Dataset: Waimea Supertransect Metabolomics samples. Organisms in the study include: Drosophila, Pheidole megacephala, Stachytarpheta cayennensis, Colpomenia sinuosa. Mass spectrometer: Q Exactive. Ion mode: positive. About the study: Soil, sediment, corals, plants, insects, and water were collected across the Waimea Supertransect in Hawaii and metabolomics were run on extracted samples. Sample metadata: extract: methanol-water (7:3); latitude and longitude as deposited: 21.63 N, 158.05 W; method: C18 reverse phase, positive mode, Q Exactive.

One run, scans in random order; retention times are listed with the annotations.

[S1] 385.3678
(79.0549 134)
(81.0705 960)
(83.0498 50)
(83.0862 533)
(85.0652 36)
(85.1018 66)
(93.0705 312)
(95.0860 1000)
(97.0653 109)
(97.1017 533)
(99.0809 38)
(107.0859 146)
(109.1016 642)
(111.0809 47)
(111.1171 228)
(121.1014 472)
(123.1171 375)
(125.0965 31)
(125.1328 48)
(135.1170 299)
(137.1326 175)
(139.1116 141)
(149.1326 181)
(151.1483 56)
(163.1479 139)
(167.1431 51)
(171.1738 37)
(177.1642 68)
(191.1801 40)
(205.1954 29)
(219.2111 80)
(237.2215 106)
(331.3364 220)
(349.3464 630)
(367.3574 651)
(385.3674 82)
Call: Ion formula C24H49O3+; adduct and structure open. Likely class: Fatty Acyls. (p = 1.00). RT = 7.9 min.
Assigned peaks: m/z 79.0549 C6H7+ | m/z 81.0705 C6H9+ | m/z 83.0498 C5H7O+ | m/z 83.0862 C6H11+ | m/z 85.1018 C6H13+ | m/z 93.0705 C7H9+ | m/z 95.0860 C7H11+ | m/z 97.0653 C6H9O+ | m/z 97.1017 C7H13+ | m/z 107.0859 C8H11+ | m/z 109.1016 C8H13+ | m/z 111.0809 C7H11O+ | m/z 111.1171 C8H15+ | m/z 121.1014 C9H13+ | m/z 123.1171 C9H15+ | m/z 125.1328 C9H17+ | m/z 135.1170 C10H15+ | m/z 137.1326 C10H17+ | m/z 139.1116 C9H15O+ | m/z 149.1326 C11H17+ | m/z 151.1483 C11H19+ | m/z 163.1479 C12H19+ | m/z 167.1431 C11H19O+ | m/z 177.1642 C13H21+ | m/z 191.1801 C14H23+ | m/z 331.3364 C24H43+ (3 H2O lost) | m/z 349.3464 C24H45O+ (2 H2O lost) | m/z 367.3574 C24H47O2+ (H2O lost) | m/z 385.3674 precursor

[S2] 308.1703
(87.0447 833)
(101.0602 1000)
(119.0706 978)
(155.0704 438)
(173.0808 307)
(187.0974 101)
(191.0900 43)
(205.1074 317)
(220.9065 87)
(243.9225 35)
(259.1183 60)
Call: Ion formula C13H26NO7+; adduct and structure open. Likely class: Carboxylic acids and derivatives. (p = 1.00). RT = 4.0 min.
Assigned peaks: m/z 87.0447 C4H7O2+ | m/z 101.0602 C5H9O2+ | m/z 119.0706 C5H11O3+ | m/z 155.0704 C8H11O3+ | m/z 173.0808 C8H13O4+ | m/z 187.0974 C9H15O4+ | m/z 205.1074 C9H17O5+ | m/z 259.1183 C12H19O6+ (CH7NO lost)

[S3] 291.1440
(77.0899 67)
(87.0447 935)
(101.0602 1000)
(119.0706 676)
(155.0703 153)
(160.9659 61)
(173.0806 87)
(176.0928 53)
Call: Ion C13H23O7+, likely [M+H]+ of C13H22O7; structure open. (p = 0.99). RT = 4.0 min.
Possible structures for C13H22O7 [M+H]+ (probability): 34% COC(=O)CC(C)OC(=O)CC(C)OC(=O)CC(C)O | 66% none of these
Assigned peaks: m/z 87.0447 C4H7O2+ | m/z 101.0602 C5H9O2+ | m/z 119.0706 C5H11O3+ | m/z 155.0703 C8H11O3+ | m/z 173.0806 C8H13O4+

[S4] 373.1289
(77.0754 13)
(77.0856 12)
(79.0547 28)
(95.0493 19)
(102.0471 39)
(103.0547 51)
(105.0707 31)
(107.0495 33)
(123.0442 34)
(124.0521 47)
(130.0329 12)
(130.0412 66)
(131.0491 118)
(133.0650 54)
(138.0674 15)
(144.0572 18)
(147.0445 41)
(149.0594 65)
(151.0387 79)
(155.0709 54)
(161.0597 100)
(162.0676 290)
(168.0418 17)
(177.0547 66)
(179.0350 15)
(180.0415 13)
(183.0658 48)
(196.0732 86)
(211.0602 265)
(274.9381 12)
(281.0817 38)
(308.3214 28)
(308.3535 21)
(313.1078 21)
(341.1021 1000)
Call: Formula C20H20O7 ([M+H]+), rings plus double bonds: 11. No structure assigned. RT = 4.3 min.
Assigned peaks: m/z 103.0547 C8H7+ | m/z 131.0491 C9H7O+ | m/z 133.0650 C9H9O+ | m/z 147.0445 C9H7O2+ | m/z 149.0594 C9H9O2+ | m/z 151.0387 C8H7O3+ | m/z 155.0709 C8H11O3+ | m/z 161.0597 C10H9O2+ | m/z 162.0676 C10H10O2+• | m/z 177.0547 C10H9O3+ | m/z 183.0658 C9H11O4+ | m/z 211.0602 C10H11O5+ | m/z 341.1021 C19H17O6+ (CH4O lost)

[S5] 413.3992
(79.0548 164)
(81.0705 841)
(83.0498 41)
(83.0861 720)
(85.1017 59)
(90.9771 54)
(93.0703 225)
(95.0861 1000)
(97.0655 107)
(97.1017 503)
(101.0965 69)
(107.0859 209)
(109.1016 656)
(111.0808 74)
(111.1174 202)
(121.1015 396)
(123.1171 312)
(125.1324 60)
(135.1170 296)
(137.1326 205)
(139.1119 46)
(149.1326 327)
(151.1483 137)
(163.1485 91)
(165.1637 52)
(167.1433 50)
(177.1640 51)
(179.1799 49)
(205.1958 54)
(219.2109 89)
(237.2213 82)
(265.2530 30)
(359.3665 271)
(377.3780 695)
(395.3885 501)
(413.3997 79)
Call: Ion C26H53O3+, likely [M+H]+ of C26H52O3; structure open. Likely class: Fatty Acyls. (p = 0.86). RT = 8.9 min.
Assigned peaks: m/z 79.0548 C6H7+ | m/z 81.0705 C6H9+ | m/z 83.0498 C5H7O+ | m/z 83.0861 C6H11+ | m/z 85.1017 C6H13+ | m/z 93.0703 C7H9+ | m/z 95.0861 C7H11+ | m/z 97.0655 C6H9O+ | m/z 97.1017 C7H13+ | m/z 101.0965 C6H13O+ | m/z 107.0859 C8H11+ | m/z 109.1016 C8H13+ | m/z 111.0808 C7H11O+ | m/z 111.1174 C8H15+ | m/z 121.1015 C9H13+ | m/z 123.1171 C9H15+ | m/z 125.1324 C9H17+ | m/z 135.1170 C10H15+ | m/z 137.1326 C10H17+ | m/z 139.1119 C9H15O+ | m/z 149.1326 C11H17+ | m/z 151.1483 C11H19+ | m/z 163.1485 C12H19+ | m/z 165.1637 C12H21+ | m/z 167.1433 C11H19O+ | m/z 177.1640 C13H21+ | m/z 179.1799 C13H23+ | m/z 205.1958 C15H25+ | m/z 219.2109 C16H27+ | m/z 377.3780 C26H49O+ (2 H2O lost) | m/z 395.3885 C26H51O2+ (H2O lost) | m/z 413.3997 precursor
